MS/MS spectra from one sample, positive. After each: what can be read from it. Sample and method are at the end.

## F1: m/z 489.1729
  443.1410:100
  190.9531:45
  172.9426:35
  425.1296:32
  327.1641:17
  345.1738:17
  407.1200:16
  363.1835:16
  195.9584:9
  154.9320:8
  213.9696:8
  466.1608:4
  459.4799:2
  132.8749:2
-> Not annotated. Retention 3.2 min.

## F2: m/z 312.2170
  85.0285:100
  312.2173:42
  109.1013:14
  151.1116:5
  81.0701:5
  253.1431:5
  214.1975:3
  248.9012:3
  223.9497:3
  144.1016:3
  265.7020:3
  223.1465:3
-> Lipid: CAR 10:2 (C17H29NO4, [M+H]+). Retention 2.8 min.
Peaks:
- 81.0701 C6H9+
- 85.0285 C4H5O2+
- 109.1013 C8H13+
- 151.1116 C10H15O+
- 253.1431 C14H21O4+ (C3H9N lost)
- 312.2173 C17H30NO4+ (precursor)

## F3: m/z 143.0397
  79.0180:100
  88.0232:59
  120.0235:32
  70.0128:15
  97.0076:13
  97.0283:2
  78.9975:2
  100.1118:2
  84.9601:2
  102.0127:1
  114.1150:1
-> No annotation. Retention 3.2 min.

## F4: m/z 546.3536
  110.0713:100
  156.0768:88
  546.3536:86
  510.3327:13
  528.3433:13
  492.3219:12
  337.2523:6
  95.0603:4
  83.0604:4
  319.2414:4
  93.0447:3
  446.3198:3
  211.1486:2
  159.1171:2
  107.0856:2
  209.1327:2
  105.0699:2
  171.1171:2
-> Likely formula C30H47N3O6 ([M+H]+, ion C30H48N3O6+). Class: Steroids and steroid derivatives. Estimated probability 0.98. Retention 2.8 min.
Peaks:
- 83.0604 C4H7N2+
- 95.0603 C5H7N2+
- 110.0713 C5H8N3+
- 156.0768 C6H10N3O2+
- 337.2523 C24H33O+
- 492.3219 C30H42N3O3+ (3 H2O lost)
- 510.3327 C30H44N3O4+ (2 H2O lost)
- 528.3433 C30H46N3O5+ (H2O lost)
- 546.3536 C30H48N3O6+ (precursor)
Structure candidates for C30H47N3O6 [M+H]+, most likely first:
- 0.14 His-CA, CC(CCC(=O)NC(Cc1cnc[nH]1)C(=O)O)C1CCC2C3C(O)CC4CC(O)CCC4(C)C3CC(O)C12C
- 0.08 His-bMCA, CC(CCC(=O)NC(Cc1cnc[nH]1)C(=O)O)C1CCC2C3C(O)C(O)C4CC(O)CCC4(C)C3CCC12C (in silico)
- 0.78 other

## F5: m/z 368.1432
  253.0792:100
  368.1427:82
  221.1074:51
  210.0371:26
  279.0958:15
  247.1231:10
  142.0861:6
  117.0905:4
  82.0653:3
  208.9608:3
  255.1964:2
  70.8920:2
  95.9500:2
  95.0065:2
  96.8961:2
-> Likely formula C20H21N3O2S ([M+H]+, ion C20H22N3O2S+). Class: Benzothiazepines. Estimated probability 0.98. Retention 2.7 min.
Peaks:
- 142.0861 C7H12NO2+
- 210.0371 C13H8NS+
- 221.1074 C15H13N2+
- 247.1231 C17H15N2+
- 253.0792 C15H13N2S+
- 279.0958 C17H15N2S+ (C3H7NO2 lost)
- 368.1427 C20H22N3O2S+ (precursor)
Structure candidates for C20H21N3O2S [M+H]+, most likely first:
- 0.36 O=C(O)CCN1CCN(C2=Nc3ccccc3Sc3ccccc32)CC1
- 0.14 COC(=O)CN1CCN(C2=Nc3ccccc3Sc3ccccc32)CC1 (in silico)
- 0.50 other

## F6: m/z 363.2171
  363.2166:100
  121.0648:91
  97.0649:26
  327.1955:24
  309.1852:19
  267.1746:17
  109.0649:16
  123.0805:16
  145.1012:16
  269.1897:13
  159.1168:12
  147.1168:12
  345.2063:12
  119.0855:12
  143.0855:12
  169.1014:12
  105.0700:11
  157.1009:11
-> Neutral formula C21H30O5 ([M+H]+); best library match Hydrocortisone, SMILES C12C(O)CC3(C)C(CCC3(O)C(=O)CO)C1CCC1=CC(=O)CCC12C. Retention 2.6 min.
Peaks:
- 97.0649 C6H9O+
- 105.0700 C8H9+
- 109.0649 C7H9O+
- 119.0855 C9H11+
- 121.0648 C8H9O+
- 123.0805 C8H11O+
- 143.0855 C11H11+
- 145.1012 C11H13+
- 147.1168 C11H15+
- 157.1009 C12H13+
- 159.1168 C12H15+
- 169.1014 C13H13+
- 267.1746 C19H23O+ (C2H8O4 lost)
- 269.1897 C19H25O+ (C2H6O4 lost)
- 309.1852 C21H25O2+ (3 H2O lost)
- 327.1955 C21H27O3+ (2 H2O lost)
- 345.2063 C21H29O4+ (H2O lost)
- 363.2166 C21H31O5+ (precursor)

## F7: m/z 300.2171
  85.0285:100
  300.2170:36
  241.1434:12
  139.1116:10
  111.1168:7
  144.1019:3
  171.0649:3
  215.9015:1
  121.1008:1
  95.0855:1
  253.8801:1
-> Fragments are those of a acylcarnitine. Mass fits CAR 9:1, C16H29NO4, as [M+H]+. Retention 2.4 min.
Peaks:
- 85.0285 C4H5O2+
- 111.1168 C8H15+
- 139.1116 C9H15O+
- 241.1434 C13H21O4+ (C3H9N lost)
- 300.2170 C16H30NO4+ (precursor)

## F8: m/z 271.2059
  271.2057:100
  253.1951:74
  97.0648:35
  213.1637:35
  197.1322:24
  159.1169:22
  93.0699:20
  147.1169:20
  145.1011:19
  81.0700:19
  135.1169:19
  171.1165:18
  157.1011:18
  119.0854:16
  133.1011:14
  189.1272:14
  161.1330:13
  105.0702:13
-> Ion formula C19H27O+; adduct and structure open. Class: Steroids and steroid derivatives. Estimated probability 1.00. Retention 3.2 min.
Peaks:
- 81.0700 C6H9+
- 93.0699 C7H9+
- 97.0648 C6H9O+
- 105.0702 C8H9+
- 119.0854 C9H11+
- 133.1011 C10H13+
- 135.1169 C10H15+
- 145.1011 C11H13+
- 147.1169 C11H15+
- 157.1011 C12H13+
- 159.1169 C12H15+
- 161.1330 C12H17+
- 171.1165 C13H15+
- 189.1272 C13H17O+ (C6H10 lost)
- 197.1322 C15H17+ (C4H10O lost)
- 213.1637 C16H21+ (C3H6O lost)
- 253.1951 C19H25+ (H2O lost)
- 271.2057 C19H27O+ (precursor)
Structure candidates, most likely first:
- 0.30 Dehydroepiandrosterone, CC12CCC3C(CC=C4CC(O)CCC43C)C1CCC2=O as [M+H-H2O]+
- 0.07 CC12CCCC=C1CCC1C2=CCC2(C)C(=O)CCC12 as [M+H]+
- 0.05 CC12CCC3C(C(O)C=C4CCCCC43C)C1CCC2=O as [M+H-H2O]+
- 0.04 CC12CCC3C(CC=C4CCCC(O)C43C)C1CCC2=O as [M+H-H2O]+
- 0.03 CC12CCC3C(CC=C4CCC(O)CC43C)C1CCC2=O as [M+H-H2O]+
- 0.51 other

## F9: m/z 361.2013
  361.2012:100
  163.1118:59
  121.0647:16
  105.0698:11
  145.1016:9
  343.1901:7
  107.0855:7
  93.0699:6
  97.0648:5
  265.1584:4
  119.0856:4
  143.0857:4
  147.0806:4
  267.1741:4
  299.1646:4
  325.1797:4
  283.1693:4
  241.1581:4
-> Cortisone, C21H28O5, [M+H]+, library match (level 2). SMILES CC12CCC(=O)C=C1CCC1C2C(=O)CC2(C)C1CCC2(O)C(=O)CO. Retention 2.7 min.
Peaks:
- 93.0699 C7H9+
- 97.0648 C6H9O+
- 105.0698 C8H9+
- 107.0855 C8H11+
- 119.0856 C9H11+
- 121.0647 C8H9O+
- 143.0857 C11H11+
- 145.1016 C11H13+
- 147.0806 C10H11O+
- 163.1118 C11H15O+
- 241.1581 C17H21O+
- 265.1584 C19H21O+ (C2H8O4 lost)
- 267.1741 C19H23O+ (C2H6O4 lost)
- 283.1693 C19H23O2+ (C2H6O3 lost)
- 299.1646 C19H23O3+ (C2H6O2 lost)
- 325.1797 C21H25O3+ (2 H2O lost)
- 343.1901 C21H27O4+ (H2O lost)
- 361.2012 C21H29O5+ (precursor)

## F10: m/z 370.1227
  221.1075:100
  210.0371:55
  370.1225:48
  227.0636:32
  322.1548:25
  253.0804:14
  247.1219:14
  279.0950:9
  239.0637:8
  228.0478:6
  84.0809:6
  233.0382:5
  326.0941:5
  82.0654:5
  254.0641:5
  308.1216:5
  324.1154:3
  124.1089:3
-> Likely formula C19H19N3O3S ([M+H]+, ion C19H20N3O3S+). Class: Benzothiazepines. Estimated probability 0.92. Retention 3.0 min.
Peaks:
- 82.0654 C5H8N+
- 84.0809 C5H10N+
- 210.0371 C13H8NS+
- 221.1075 C15H13N2+
- 227.0636 C13H11N2S+
- 228.0478 C13H10NOS+
- 233.0382 C11H9N2O2S+
- 239.0637 C14H11N2S+
- 253.0804 C15H13N2S+
- 254.0641 C15H12NOS+
- 279.0950 C17H15N2S+ (C2H5NO3 lost)
- 308.1216 C18H18N3S+ (CH2O3 lost)
- 322.1548 C19H20N3O2+ (OS lost)
- 370.1225 C19H20N3O3S+ (precursor)
Structure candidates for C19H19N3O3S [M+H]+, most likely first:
- 0.19 O=C(O)C[N+]1([O-])CCN(C2=Nc3ccccc3Sc3ccccc32)CC1 (in silico)
- 0.81 other

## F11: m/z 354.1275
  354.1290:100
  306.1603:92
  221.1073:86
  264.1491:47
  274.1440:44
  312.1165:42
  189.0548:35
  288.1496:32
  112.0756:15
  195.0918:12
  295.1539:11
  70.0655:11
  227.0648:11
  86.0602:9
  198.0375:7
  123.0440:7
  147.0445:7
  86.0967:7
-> Likely formula C19H19N3O2S ([M+H]+, ion C19H20N3O2S+). Estimated probability 0.93. Retention 2.7 min.
Peaks:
- 70.0655 C4H8N+
- 86.0602 C4H8NO+
- 86.0967 C5H12N+
- 112.0756 C6H10NO+
- 123.0440 C7H7O2+
- 147.0445 C9H7O2+
- 195.0918 C13H11N2+
- 198.0375 C12H8NS+
- 221.1073 C15H13N2+
- 227.0648 C13H11N2S+
- 264.1491 C17H18N3+ (C2H2O2S lost)
- 288.1496 C19H18N3+ (H2O2S lost)
- 306.1603 C19H20N3O+ (OS lost)
- 312.1165 C17H18N3OS+ (C2H2O lost)
- 354.1290 C19H20N3O2S+ (precursor)
Structure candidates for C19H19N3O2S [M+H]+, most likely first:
- 0.22 CC(=O)N1CCN(C2=Nc3ccccc3S(=O)c3ccccc32)CC1 (in silico)
- 0.78 other

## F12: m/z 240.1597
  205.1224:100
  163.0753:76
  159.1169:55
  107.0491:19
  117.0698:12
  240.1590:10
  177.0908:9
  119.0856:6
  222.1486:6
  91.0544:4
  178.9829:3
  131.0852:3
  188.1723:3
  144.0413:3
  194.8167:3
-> C13H18O3, [M+NH4]+: 2-Hydroxyibuprofen or an isomer (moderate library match). CC(C(=O)O)c1ccc(CC(C)(C)O)cc1. Retention 2.4 min.
Peaks:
- 91.0544 C7H7+
- 107.0491 C7H7O+
- 117.0698 C9H9+
- 119.0856 C9H11+
- 131.0852 C10H11+
- 159.1169 C12H15+ (CH7NO3 lost)
- 163.0753 C10H11O2+ (C3H11NO lost)
- 205.1224 C13H17O2+ (H2O + NH3 lost)
- 240.1590 C13H22NO3+ (precursor)

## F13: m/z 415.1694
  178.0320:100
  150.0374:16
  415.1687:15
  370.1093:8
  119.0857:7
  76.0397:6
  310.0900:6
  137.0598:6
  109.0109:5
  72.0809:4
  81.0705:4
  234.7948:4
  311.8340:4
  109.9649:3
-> C22H26N2O4S, seen as [M+H]+. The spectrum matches Diltiazem, COc1ccc(C2Sc3ccccc3N(CCN(C)C)C(=O)C2OC(C)=O)cc1 (MSI level 2). No standard was run, so an isomer is possible. Compound class: Organoheterocyclic compounds / Benzothiazepines. Retention 2.9 min.
Peaks:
- 72.0809 C4H10N+
- 109.0109 C6H5S+
- 137.0598 C8H9O2+
- 150.0374 C8H8NS+
- 178.0320 C9H8NOS+
- 310.0900 C18H16NO2S+
- 415.1687 C22H27N2O4S+ (precursor)

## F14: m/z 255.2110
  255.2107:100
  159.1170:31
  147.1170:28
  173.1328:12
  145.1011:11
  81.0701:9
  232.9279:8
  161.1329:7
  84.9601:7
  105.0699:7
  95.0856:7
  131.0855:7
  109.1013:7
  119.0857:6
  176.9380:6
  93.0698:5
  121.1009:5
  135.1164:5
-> Ion formula C19H27+; adduct and structure open. Class: Steroids and steroid derivatives. Estimated probability 1.00. Retention 2.7 min.
Peaks:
- 81.0701 C6H9+
- 93.0698 C7H9+
- 95.0856 C7H11+
- 105.0699 C8H9+
- 109.1013 C8H13+
- 119.0857 C9H11+
- 121.1009 C9H13+
- 131.0855 C10H11+
- 135.1164 C10H15+
- 145.1011 C11H13+
- 147.1170 C11H15+
- 159.1170 C12H15+ (C7H12 lost)
- 161.1329 C12H17+ (C7H10 lost)
- 173.1328 C13H17+ (C6H10 lost)
- 255.2107 C19H27+ (precursor)

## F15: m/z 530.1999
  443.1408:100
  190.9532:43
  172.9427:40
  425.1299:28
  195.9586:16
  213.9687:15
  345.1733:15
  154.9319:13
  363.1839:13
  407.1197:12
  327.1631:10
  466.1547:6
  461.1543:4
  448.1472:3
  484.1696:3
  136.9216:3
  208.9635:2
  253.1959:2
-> Not annotated. Retention 3.2 min.

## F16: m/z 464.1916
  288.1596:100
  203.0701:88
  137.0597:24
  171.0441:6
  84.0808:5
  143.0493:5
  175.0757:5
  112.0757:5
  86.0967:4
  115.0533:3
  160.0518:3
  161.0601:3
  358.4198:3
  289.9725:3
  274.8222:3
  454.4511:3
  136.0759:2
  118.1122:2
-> Likely formula C23H29NO9 ([M+H]+, ion C23H30NO9+). Class: Organooxygen compounds. Estimated probability 0.99. Retention 2.3 min.
Peaks:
- 84.0808 C5H10N+
- 86.0967 C5H12N+
- 112.0757 C6H10NO+
- 137.0597 C8H9O2+
- 143.0493 C10H7O+
- 171.0441 C11H7O2+
- 175.0757 C11H11O2+
- 203.0701 C12H11O3+
- 288.1596 C17H22NO3+
Structure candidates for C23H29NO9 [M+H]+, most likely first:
- 0.21 COc1cc(C=CC=CC(=O)N2CCCCC2)ccc1OC1OC(C(=O)O)C(O)C(O)C1O (in silico)
- 0.03 COc1ccc(C=CC=CC(=O)N2CCCCC2)cc1OC1OC(C(=O)O)C(O)C(O)C1O (in silico)
- 0.76 other

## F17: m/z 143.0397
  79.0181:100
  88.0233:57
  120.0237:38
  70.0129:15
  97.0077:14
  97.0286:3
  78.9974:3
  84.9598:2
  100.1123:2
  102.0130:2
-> Not annotated. Retention 2.9 min.

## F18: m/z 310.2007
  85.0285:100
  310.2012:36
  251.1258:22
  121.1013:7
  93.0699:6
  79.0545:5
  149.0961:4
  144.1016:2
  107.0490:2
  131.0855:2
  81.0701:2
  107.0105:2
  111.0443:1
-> Ion formula C17H28NO4+; adduct and structure open. Class: Fatty Acyls. Estimated probability 1.00. Retention 2.7 min.
Peaks:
- 79.0545 C6H7+
- 85.0285 C4H5O2+
- 93.0699 C7H9+
- 121.1013 C9H13+
- 149.0961 C10H13O+
- 310.2012 C17H28NO4+ (precursor)

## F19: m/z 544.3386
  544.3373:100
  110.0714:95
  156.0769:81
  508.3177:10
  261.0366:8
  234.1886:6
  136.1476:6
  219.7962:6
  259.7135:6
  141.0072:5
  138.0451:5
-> Likely formula C30H45N3O6 ([M+H]+, ion C30H46N3O6+). Estimated probability 0.92. Retention 2.7 min.
Peaks:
- 110.0714 C5H8N3+
- 156.0769 C6H10N3O2+
- 508.3177 C30H42N3O4+ (2 H2O lost)
- 544.3373 C30H46N3O6+ (precursor)
Structure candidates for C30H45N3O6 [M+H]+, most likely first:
- 0.15 CC(CCC(=O)NC(Cc1cnc[nH]1)C(=O)O)C1CCC2C3C(=O)C(O)C4CC(O)CCC4(C)C3CCC12C (in silico)
- 0.05 CC(CCC(=O)NC(Cc1cnc[nH]1)C(=O)O)C1CCC2C3C(=O)CC4C(O)C(O)CCC4(C)C3CCC12C (in silico)
- 0.80 other

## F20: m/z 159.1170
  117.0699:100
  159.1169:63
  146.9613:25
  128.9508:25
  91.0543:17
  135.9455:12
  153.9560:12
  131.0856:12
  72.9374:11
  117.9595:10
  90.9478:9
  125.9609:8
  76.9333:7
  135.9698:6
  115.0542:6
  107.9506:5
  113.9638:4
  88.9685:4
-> Ion formula C12H15+; adduct and structure open. Possibly formed in the source. Estimated probability 0.97. Retention 2.4 min.
Peaks:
- 91.0543 C7H7+ (C5H8 lost)
- 115.0542 C9H7+ (C3H8 lost)
- 117.0699 C9H9+ (C3H6 lost)
- 131.0856 C10H11+ (C2H4 lost)
- 159.1169 C12H15+ (precursor)

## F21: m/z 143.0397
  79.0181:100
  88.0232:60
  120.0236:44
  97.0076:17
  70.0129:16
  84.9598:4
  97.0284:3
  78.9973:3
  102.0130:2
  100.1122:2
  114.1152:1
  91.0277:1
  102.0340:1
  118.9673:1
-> No annotation. Retention 2.7 min.

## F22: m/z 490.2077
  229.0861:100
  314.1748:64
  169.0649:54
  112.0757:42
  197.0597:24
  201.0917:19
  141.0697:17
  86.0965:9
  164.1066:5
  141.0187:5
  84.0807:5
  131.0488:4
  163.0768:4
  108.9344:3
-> Ion formula probably C25H32NO9+. Estimated probability 0.89. Retention 3.0 min.
Peaks:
- 84.0807 C5H10N+
- 86.0965 C5H12N+
- 112.0757 C6H10NO+
- 131.0488 C9H7O+
- 141.0187 C6H5O4+
- 141.0697 C11H9+
- 164.1066 C10H14NO+
- 169.0649 C12H9O+
- 197.0597 C13H9O2+
- 201.0917 C13H13O2+
- 229.0861 C14H13O3+
- 314.1748 C19H24NO3+

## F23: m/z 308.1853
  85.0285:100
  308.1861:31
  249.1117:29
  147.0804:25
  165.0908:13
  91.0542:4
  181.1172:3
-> Ion formula C17H26NO4+; adduct and structure open. Estimated probability 1.00. Retention 2.4 min.
Peaks:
- 85.0285 C4H5O2+
- 147.0804 C10H11O+
- 165.0908 C10H13O2+
- 249.1117 C14H17O4+ (C3H9N lost)
- 308.1861 C17H26NO4+ (precursor)

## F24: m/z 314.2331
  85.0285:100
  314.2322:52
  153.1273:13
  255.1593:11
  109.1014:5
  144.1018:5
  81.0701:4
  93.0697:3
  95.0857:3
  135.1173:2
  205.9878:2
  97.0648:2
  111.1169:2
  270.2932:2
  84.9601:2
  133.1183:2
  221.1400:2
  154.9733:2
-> CAR 10:1, C17H31NO4, [M+H]+; acylcarnitine by its class-specific fragments. Retention 3.1 min.
Peaks:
- 85.0285 C4H5O2+
- 109.1014 C8H13+
- 144.1018 C7H14NO2+
- 153.1273 C10H17O+
- 255.1593 C14H23O4+ (C3H9N lost)
- 314.2322 C17H32NO4+ (precursor)

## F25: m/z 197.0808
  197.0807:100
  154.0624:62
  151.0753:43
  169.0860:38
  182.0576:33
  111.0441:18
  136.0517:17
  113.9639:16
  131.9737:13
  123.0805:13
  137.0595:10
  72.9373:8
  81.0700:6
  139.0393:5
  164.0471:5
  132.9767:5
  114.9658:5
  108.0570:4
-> Likely formula C10H12O4 ([M+H]+, ion C10H13O4+). Estimated probability 0.97. Retention 2.9 min.
Peaks:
- 81.0700 C6H9+
- 111.0441 C6H7O2+ (C4H6O2 lost)
- 123.0805 C8H11O+ (C2H2O3 lost)
- 136.0517 C8H8O2+•
- 137.0595 C8H9O2+ (C2H4O2 lost)
- 139.0393 C7H7O3+ (C3H6O lost)
- 151.0753 C9H11O2+ (CH2O2 lost)
- 154.0624 C8H10O3+•
- 169.0860 C9H13O3+ (CO lost)
- 182.0576 C9H10O4+•
- 197.0807 C10H13O4+ (precursor)
Structure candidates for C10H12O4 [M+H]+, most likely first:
- 0.07 2,6-dimethoxy-3,5-dimethylcyclohexa-2,5-diene-1,4-dione, COC1=C(C)C(=O)C(C)=C(OC)C1=O
- 0.05 Aurantiogliocladin, COC1=C(OC)C(=O)C(C)=C(C)C1=O
- 0.04 4,5-dimethoxy-3,6-dimethylcyclohexa-3,5-diene-1,2-dione, COC1=C(C)C(=O)C(=O)C(C)=C1OC
- 0.84 other

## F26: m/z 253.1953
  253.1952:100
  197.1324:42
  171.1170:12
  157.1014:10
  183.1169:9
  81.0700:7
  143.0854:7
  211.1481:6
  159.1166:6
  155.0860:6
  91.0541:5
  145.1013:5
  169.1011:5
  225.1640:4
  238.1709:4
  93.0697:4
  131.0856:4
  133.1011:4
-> Ion formula C19H25+; adduct and structure open. Estimated probability 1.00. Retention 3.2 min.
Peaks:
- 81.0700 C6H9+
- 91.0541 C7H7+
- 93.0697 C7H9+
- 131.0856 C10H11+
- 133.1011 C10H13+
- 143.0854 C11H11+
- 145.1013 C11H13+
- 155.0860 C12H11+ (C7H14 lost)
- 157.1014 C12H13+ (C7H12 lost)
- 159.1166 C12H15+ (C7H10 lost)
- 169.1011 C13H13+ (C6H12 lost)
- 171.1170 C13H15+ (C6H10 lost)
- 183.1169 C14H15+ (C5H10 lost)
- 197.1324 C15H17+ (C4H8 lost)
- 211.1481 C16H19+ (C3H6 lost)
- 225.1640 C17H21+ (C2H4 lost)
- 238.1709 C18H22+•
- 253.1952 C19H25+ (precursor)

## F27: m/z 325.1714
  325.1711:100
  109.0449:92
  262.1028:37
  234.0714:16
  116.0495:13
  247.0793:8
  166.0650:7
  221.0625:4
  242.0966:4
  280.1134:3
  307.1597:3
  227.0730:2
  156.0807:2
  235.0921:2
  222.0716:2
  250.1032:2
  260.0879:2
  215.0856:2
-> Putatively Citalopram (C20H21FN2O, [M+H]+): CN(C)CCCC1(c2ccc(F)cc2)OCc2cc(C#N)ccc21. Retention 2.7 min.
Peaks:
- 109.0449 C7H6F+ fluorobenzyl
- 116.0495 C8H6N+
- 156.0807 C11H10N+
- 166.0650 C12H8N+
- 215.0856 C17H11+
- 222.0716 C15H9FN+
- 235.0921 C17H12F+ (C3H10N2O lost)
- 250.1032 C17H13FN+ (C3H9NO lost)
- 262.1028 C18H13FN+ (C2H9NO lost)
- 280.1134 C18H15FNO+ (C2H7N lost)
- 307.1597 C20H20FN2+ (H2O lost)
- 325.1711 C20H22FN2O+ (precursor)

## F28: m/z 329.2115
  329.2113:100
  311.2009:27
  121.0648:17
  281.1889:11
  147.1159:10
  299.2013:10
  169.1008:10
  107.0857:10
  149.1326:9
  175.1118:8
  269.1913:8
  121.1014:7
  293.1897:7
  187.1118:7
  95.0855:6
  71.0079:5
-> Ion formula C21H29O3+; adduct and structure open. Estimated probability 1.00. Retention 2.4 min.
Peaks:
- 95.0855 C7H11+
- 107.0857 C8H11+
- 121.0648 C8H9O+
- 121.1014 C9H13+
- 147.1159 C11H15+
- 149.1326 C11H17+
- 169.1008 C13H13+
- 175.1118 C12H15O+
- 187.1118 C13H15O+
- 293.1897 C21H25O+ (2 H2O lost)
- 299.2013 C20H27O2+ (CH2O lost)
- 311.2009 C21H27O2+ (H2O lost)
- 329.2113 C21H29O3+ (precursor)
Structure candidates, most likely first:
- 0.18 CC12CCC(=O)C=C1CCC1C2CCC2(C)C1CCC21OCC1=O as [M+H]+
- 0.17 Corticosterone, CC12CCC(=O)C=C1CCC1C2C(O)CC2(C)C(C(=O)CO)CCC12 as [M+H-H2O]+
- 0.11 Tetrahydrocortisone, CC12CCC(O)CC1CCC1C2C(=O)CC2(C)C1CCC2(O)C(=O)CO as [M+H-2H2O]+
- 0.05 CC(=O)C1CCC2C3CC4OCC5(CCC(=O)C=C45)C3CCC12C as [M+H]+
- 0.05 CC12CCC3C(CCC4=CC(=O)C(C5CO5)CC43C)C1CCC2=O as [M+H]+
- 0.44 other

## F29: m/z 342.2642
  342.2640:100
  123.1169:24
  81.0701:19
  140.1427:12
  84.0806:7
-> Ion formula C19H36NO4+; adduct and structure open. Class: Fatty Acyls. Estimated probability 1.00. Retention 2.4 min.
Peaks:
- 81.0701 C6H9+
- 84.0806 C5H10N+
- 123.1169 C9H15+
- 140.1427 C9H18N+
- 342.2640 C19H36NO4+ (precursor)

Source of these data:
Organisms in the study include: Homo sapiens, Solanum lycopersicum
MS platform: Q Exactive
Method: C18 chromatography, positive mode, Q Exactive
Extract: 70/30 methanol/water, SPE
Group: mixture percent fecal 1_fecal 2_tomato_serum: 0_0_0_100
Material: human serum (NIST SRM 1950)
Project: Gradient benchmark dataset for ordination methods (q-Orbitrap data only)
